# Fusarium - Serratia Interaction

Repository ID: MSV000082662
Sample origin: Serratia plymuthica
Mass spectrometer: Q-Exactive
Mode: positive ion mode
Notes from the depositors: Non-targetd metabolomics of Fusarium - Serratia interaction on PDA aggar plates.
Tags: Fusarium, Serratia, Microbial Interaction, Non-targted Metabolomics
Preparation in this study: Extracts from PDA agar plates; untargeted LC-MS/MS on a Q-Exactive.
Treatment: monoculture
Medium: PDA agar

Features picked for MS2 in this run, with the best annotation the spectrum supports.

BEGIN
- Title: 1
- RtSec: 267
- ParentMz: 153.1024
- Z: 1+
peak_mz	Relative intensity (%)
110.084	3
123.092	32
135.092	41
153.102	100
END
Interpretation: Ion C8H13N2O+, likely [M+H]+ of C8H12N2O; structure open. Confidence 0.97.
Assigned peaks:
  123.092: C7H11N2+ (CH2O lost)
  135.092: C8H11N2+ (H2O lost)
  153.102: C8H13N2O+ (precursor)
Possible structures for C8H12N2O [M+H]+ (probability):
  2-(3,6-dimethylpyrazin-2-yl)ethanol, Cc1cnc(C)c(CCO)n1: 0.30
  2-(5,6-dimethylpyrazin-2-yl)ethanol, Cc1ncc(CCO)nc1C: 0.07
  Cc1cnc(CCO)c(C)n1 (in silico): 0.06
  none of these: 0.57

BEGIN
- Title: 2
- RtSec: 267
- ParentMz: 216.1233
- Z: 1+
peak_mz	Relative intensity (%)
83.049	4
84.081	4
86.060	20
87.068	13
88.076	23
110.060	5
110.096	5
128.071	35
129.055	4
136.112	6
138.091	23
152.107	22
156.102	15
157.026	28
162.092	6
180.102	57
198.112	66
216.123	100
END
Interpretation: Ion C10H18NO4+, likely [M+H]+ of C10H17NO4; structure open. Confidence 0.95.
Assigned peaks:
  83.049: C5H7O+
  84.081: C5H10N+
  86.060: C4H8NO+
  88.076: C4H10NO+
  110.060: C6H8NO+
  110.096: C7H12N+
  128.071: C6H10NO2+ (C4H8O2 lost)
  129.055: C6H9O3+ (C4H9NO lost)
  136.112: C9H14N+ (CH4O4 lost)
  138.091: C8H12NO+ (C2H6O3 lost)
  152.107: C9H14NO+ (CH2O2 + H2O lost)
  156.102: C8H14NO2+ (C2H4O2 lost)
  162.092: C10H12NO+ (3 H2O lost)
  180.102: C10H14NO2+ (2 H2O lost)
  198.112: C10H16NO3+ (H2O lost)
  216.123: C10H18NO4+ (precursor)

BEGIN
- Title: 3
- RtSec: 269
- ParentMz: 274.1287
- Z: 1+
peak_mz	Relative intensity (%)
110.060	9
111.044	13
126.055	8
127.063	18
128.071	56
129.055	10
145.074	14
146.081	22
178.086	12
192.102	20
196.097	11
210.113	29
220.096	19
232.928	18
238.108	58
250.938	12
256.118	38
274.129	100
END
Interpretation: Ion C12H20NO6+, likely [M+H]+ of C12H19NO6; structure open. Confidence 0.90.
Assigned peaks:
  110.060: C6H8NO+
  111.044: C6H7O2+
  126.055: C6H8NO2+
  128.071: C6H10NO2+
  129.055: C6H9O3+
  146.081: C6H12NO3+
  178.086: C10H12NO2+ (C2H8O4 lost)
  192.102: C11H14NO2+ (CH6O4 lost)
  196.097: C10H14NO3+ (C2H6O3 lost)
  210.113: C11H16NO3+ (CH2O2 + H2O lost)
  220.096: C12H14NO3+ (3 H2O lost)
  238.108: C12H16NO4+ (2 H2O lost)
  256.118: C12H18NO5+ (H2O lost)
  274.129: C12H20NO6+ (precursor)

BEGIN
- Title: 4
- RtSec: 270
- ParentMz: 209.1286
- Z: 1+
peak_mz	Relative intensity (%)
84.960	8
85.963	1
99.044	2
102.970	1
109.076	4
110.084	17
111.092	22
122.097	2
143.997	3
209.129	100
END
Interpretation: Ion formula C11H17N2O2+; adduct and structure open. Confidence 0.99.
Assigned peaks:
  99.044: C5H7O2+
  109.076: C6H9N2+
  111.092: C6H11N2+ (C5H6O2 lost)
  122.097: C8H12N+ (C3H5NO2 lost)
  209.129: C11H17N2O2+ (precursor)

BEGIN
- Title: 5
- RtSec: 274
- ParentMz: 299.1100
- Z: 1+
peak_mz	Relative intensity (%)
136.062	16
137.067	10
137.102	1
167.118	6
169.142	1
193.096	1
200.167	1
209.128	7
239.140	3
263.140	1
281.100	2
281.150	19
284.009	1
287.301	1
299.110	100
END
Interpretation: Unassigned.

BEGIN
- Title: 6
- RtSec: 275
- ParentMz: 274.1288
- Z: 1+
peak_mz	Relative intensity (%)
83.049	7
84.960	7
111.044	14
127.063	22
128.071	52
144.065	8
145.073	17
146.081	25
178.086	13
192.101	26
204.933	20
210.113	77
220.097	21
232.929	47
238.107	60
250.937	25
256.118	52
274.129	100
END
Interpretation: Ion C12H20NO6+, likely [M+H]+ of C12H19NO6; structure open. Confidence 0.90.
Assigned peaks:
  83.049: C5H7O+
  111.044: C6H7O2+
  128.071: C6H10NO2+
  144.065: C6H10NO3+
  146.081: C6H12NO3+
  178.086: C10H12NO2+ (C2H8O4 lost)
  192.101: C11H14NO2+ (CH6O4 lost)
  210.113: C11H16NO3+ (CH2O2 + H2O lost)
  220.097: C12H14NO3+ (3 H2O lost)
  238.107: C12H16NO4+ (2 H2O lost)
  256.118: C12H18NO5+ (H2O lost)
  274.129: C12H20NO6+ (precursor)

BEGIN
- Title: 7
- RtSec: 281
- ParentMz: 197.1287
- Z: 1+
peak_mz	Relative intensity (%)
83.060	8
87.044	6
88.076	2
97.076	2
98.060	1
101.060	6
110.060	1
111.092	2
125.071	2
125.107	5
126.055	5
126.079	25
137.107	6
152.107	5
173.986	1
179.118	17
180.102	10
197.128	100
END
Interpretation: Ion formula C10H17N2O2+; adduct and structure open. Confidence 1.00.
Assigned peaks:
  83.060: C4H7N2+
  87.044: C4H7O2+
  88.076: C4H10NO+
  97.076: C5H9N2+
  98.060: C5H8NO+ (C5H9NO lost)
  101.060: C5H9O2+ (C5H8N2 lost)
  110.060: C6H8NO+ (C4H9NO lost)
  111.092: C6H11N2+ (C4H6O2 lost)
  125.071: C6H9N2O+ (C4H8O lost)
  125.107: C7H13N2+ (C3H4O2 lost)
  126.055: C6H8NO2+ (C4H9N lost)
  137.107: C8H13N2+ (C2H4O2 lost)
  152.107: C9H14NO+ (CH3NO lost)
  179.118: C10H15N2O+ (H2O lost)
  180.102: C10H14NO2+ (NH3 lost)
  197.128: C10H17N2O2+ (precursor)

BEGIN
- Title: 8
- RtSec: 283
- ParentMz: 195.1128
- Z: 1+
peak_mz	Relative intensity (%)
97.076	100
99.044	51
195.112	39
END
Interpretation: Ion C10H15N2O2+, likely [M+H]+ of C10H14N2O2; structure open. Confidence 0.94.
Assigned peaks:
  97.076: C5H9N2+ (C5H6O2 lost)
  99.044: C5H7O2+ (C5H8N2 lost)
  195.112: C10H15N2O2+ (precursor)

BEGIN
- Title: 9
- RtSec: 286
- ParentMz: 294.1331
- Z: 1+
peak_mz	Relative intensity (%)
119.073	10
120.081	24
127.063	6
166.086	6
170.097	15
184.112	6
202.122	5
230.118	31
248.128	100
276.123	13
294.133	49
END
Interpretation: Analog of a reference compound (O=C(O)CCCC(NC(Cc1ccccc1)C(=O)O)C(=O)O); mass difference -15.9949, -O. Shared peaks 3, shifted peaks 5. Ion C15H20NO5+, neutral C15H19NO5. The link is tentative.
Assigned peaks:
  119.073: C8H9N+•
  120.081: C8H10N+
  166.086: C9H12NO2+
  184.112: C13H14N+
  202.122: C13H16NO+ (C2H4O4 lost)
  230.118: C14H16NO2+ (CH2O2 + H2O lost)
  248.128: C14H18NO3+ (CH2O2 lost)
  294.133: C15H20NO5+ (precursor)

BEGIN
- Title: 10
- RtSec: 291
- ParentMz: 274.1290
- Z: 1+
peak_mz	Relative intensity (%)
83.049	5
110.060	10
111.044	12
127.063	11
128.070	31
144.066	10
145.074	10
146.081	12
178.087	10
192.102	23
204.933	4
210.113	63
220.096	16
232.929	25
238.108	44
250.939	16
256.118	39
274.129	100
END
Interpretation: Ion C12H20NO6+, likely [M+H]+ of C12H19NO6; structure open. Confidence 0.90.
Assigned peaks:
  83.049: C5H7O+
  110.060: C6H8NO+
  111.044: C6H7O2+
  128.070: C6H10NO2+
  144.066: C6H10NO3+
  146.081: C6H12NO3+
  178.087: C10H12NO2+ (C2H8O4 lost)
  192.102: C11H14NO2+ (CH6O4 lost)
  210.113: C11H16NO3+ (CH2O2 + H2O lost)
  220.096: C12H14NO3+ (3 H2O lost)
  238.108: C12H16NO4+ (2 H2O lost)
  256.118: C12H18NO5+ (H2O lost)
  274.129: C12H20NO6+ (precursor)

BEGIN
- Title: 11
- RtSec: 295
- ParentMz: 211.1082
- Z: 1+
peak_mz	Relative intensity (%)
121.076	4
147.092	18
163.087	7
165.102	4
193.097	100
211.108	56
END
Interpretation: Ion C10H15N2O3+, likely [M+H]+ of C10H14N2O3; structure open. Confidence 0.92.
Assigned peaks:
  121.076: C7H9N2+ (C3H6O3 lost)
  147.092: C9H11N2+ (CH2O2 + H2O lost)
  163.087: C9H11N2O+ (CH4O2 lost)
  165.102: C9H13N2O+ (CH2O2 lost)
  193.097: C10H13N2O2+ (H2O lost)
  211.108: C10H15N2O3+ (precursor)

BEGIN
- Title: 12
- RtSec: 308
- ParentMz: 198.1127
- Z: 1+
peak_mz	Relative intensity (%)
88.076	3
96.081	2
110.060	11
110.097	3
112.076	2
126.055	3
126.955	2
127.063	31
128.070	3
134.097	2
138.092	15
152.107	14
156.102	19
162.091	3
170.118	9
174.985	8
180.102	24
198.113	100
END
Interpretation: Ion C10H16NO3+, likely [M+H]+ of C10H15NO3; structure open. Confidence 0.71.
Assigned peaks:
  88.076: C4H10NO+
  96.081: C6H10N+
  110.060: C6H8NO+ (C4H8O2 lost)
  110.097: C7H12N+ (C3H4O3 lost)
  112.076: C6H10NO+ (C4H6O2 lost)
  126.055: C6H8NO2+ (C4H8O lost)
  128.070: C6H10NO2+ (C4H6O lost)
  134.097: C9H12N+ (CH2O2 + H2O lost)
  138.092: C8H12NO+ (C2H4O2 lost)
  152.107: C9H14NO+ (CH2O2 lost)
  156.102: C8H14NO2+ (C2H2O lost)
  162.091: C10H12NO+ (2 H2O lost)
  170.118: C9H16NO2+ (CO lost)
  180.102: C10H14NO2+ (H2O lost)
  198.113: C10H16NO3+ (precursor)

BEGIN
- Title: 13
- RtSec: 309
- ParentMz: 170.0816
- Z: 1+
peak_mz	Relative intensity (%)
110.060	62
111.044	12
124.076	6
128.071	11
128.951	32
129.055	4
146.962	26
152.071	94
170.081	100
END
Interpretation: Ion formula C8H12NO3+; adduct and structure open. Confidence 1.00.
Assigned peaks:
  110.060: C6H8NO+ (C2H4O2 lost)
  111.044: C6H7O2+ (C2H5NO lost)
  124.076: C7H10NO+ (CH2O2 lost)
  128.071: C6H10NO2+ (C2H2O lost)
  129.055: C6H9O3+ (C2H3N lost)
  152.071: C8H10NO2+ (H2O lost)
  170.081: C8H12NO3+ (precursor)

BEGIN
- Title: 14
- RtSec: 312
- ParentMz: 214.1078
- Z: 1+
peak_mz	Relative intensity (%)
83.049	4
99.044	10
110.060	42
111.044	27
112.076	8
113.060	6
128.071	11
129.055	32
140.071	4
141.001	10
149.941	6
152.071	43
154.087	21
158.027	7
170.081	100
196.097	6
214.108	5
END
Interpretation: Ion formula C10H16NO4+; adduct and structure open. Confidence 1.00.
Assigned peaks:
  83.049: C5H7O+
  99.044: C5H7O2+
  110.060: C6H8NO+
  111.044: C6H7O2+
  112.076: C6H10NO+
  113.060: C6H9O2+
  128.071: C6H10NO2+ (C4H6O2 lost)
  129.055: C6H9O3+ (C4H7NO lost)
  140.071: C7H10NO2+ (C3H6O2 lost)
  152.071: C8H10NO2+ (C2H6O2 lost)
  154.087: C8H12NO2+ (C2H4O2 lost)
  170.081: C8H12NO3+ (C2H4O lost)
  196.097: C10H14NO3+ (H2O lost)
  214.108: C10H16NO4+ (precursor)

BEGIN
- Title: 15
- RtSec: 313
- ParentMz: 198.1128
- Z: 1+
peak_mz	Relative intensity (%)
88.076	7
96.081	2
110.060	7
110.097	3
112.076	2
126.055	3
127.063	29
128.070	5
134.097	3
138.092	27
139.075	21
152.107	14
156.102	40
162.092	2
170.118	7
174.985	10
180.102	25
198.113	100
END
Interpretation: Ion C10H16NO3+, likely [M+H]+ of C10H15NO3; structure open. Confidence 0.71.
Assigned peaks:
  88.076: C4H10NO+
  96.081: C6H10N+
  110.060: C6H8NO+ (C4H8O2 lost)
  110.097: C7H12N+ (C3H4O3 lost)
  112.076: C6H10NO+ (C4H6O2 lost)
  126.055: C6H8NO2+ (C4H8O lost)
  128.070: C6H10NO2+ (C4H6O lost)
  134.097: C9H12N+ (CH2O2 + H2O lost)
  138.092: C8H12NO+ (C2H4O2 lost)
  139.075: C8H11O2+ (C2H5NO lost)
  152.107: C9H14NO+ (CH2O2 lost)
  156.102: C8H14NO2+ (C2H2O lost)
  162.092: C10H12NO+ (2 H2O lost)
  170.118: C9H16NO2+ (CO lost)
  180.102: C10H14NO2+ (H2O lost)
  198.113: C10H16NO3+ (precursor)

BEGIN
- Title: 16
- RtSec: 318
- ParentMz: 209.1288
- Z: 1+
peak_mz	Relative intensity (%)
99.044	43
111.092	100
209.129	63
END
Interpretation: Ion formula C11H17N2O2+; adduct and structure open. Confidence 0.99.
Assigned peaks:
  99.044: C5H7O2+
  111.092: C6H11N2+ (C5H6O2 lost)
  209.129: C11H17N2O2+ (precursor)

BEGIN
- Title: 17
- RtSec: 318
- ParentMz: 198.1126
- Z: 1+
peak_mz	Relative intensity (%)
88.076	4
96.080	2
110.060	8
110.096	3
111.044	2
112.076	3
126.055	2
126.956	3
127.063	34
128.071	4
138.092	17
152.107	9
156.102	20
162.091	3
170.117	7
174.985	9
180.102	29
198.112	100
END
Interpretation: Ion C10H16NO3+, likely [M+H]+ of C10H15NO3; structure open. Confidence 0.71.
Assigned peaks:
  88.076: C4H10NO+
  96.080: C6H10N+
  110.060: C6H8NO+ (C4H8O2 lost)
  110.096: C7H12N+ (C3H4O3 lost)
  111.044: C6H7O2+ (C4H9NO lost)
  112.076: C6H10NO+ (C4H6O2 lost)
  126.055: C6H8NO2+ (C4H8O lost)
  128.071: C6H10NO2+ (C4H6O lost)
  138.092: C8H12NO+ (C2H4O2 lost)
  152.107: C9H14NO+ (CH2O2 lost)
  156.102: C8H14NO2+ (C2H2O lost)
  162.091: C10H12NO+ (2 H2O lost)
  170.117: C9H16NO2+ (CO lost)
  180.102: C10H14NO2+ (H2O lost)
  198.112: C10H16NO3+ (precursor)

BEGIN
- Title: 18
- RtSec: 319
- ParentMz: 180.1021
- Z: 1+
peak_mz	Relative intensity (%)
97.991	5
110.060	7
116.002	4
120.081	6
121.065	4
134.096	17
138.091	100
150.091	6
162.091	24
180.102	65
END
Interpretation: Ion formula C10H14NO2+; adduct and structure open. Confidence 1.00. Co-elutes with 17, which gives this ion as a fragment: possibly formed in the source.
Assigned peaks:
  110.060: C6H8NO+ (C4H6O lost)
  120.081: C8H10N+ (C2H4O2 lost)
  121.065: C8H9O+ (C2H5NO lost)
  134.096: C9H12N+ (CH2O2 lost)
  138.091: C8H12NO+ (C2H2O lost)
  150.091: C9H12NO+ (CH2O lost)
  162.091: C10H12NO+ (H2O lost)
  180.102: C10H14NO2+ (precursor)

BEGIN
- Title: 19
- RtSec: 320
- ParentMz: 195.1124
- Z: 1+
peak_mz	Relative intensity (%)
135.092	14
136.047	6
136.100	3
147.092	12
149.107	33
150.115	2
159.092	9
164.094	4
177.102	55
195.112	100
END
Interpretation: Ion C10H15N2O2+, likely [M+H]+ of C10H14N2O2; structure open. Confidence 0.94.
Assigned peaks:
  135.092: C8H11N2+ (C2H4O2 lost)
  147.092: C9H11N2+ (CH4O2 lost)
  149.107: C9H13N2+ (CH2O2 lost)
  159.092: C10H11N2+ (2 H2O lost)
  177.102: C10H13N2O+ (H2O lost)
  195.112: C10H15N2O2+ (precursor)
Possible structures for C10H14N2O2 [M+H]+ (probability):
  4-(5,6-dimethylpyrazin-2-yl)but-3-ene-1,2-diol, Cc1ncc(C=CC(O)CO)nc1C: 0.07
  Cc1cnc(C=CC(O)CO)c(C)n1 (in silico): 0.04
  none of these: 0.89

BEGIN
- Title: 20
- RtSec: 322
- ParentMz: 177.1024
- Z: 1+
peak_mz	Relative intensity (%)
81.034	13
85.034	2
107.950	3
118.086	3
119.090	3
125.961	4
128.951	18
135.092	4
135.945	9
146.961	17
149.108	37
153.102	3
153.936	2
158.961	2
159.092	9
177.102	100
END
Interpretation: Ion formula C10H13N2O+; adduct and structure open. Confidence 0.93.
Assigned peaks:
  81.034: C5H5O+ (C5H8N2 lost)
  135.092: C8H11N2+ (C2H2O lost)
  149.108: C9H13N2+ (CO lost)
  159.092: C10H11N2+ (H2O lost)
  177.102: C10H13N2O+ (precursor)
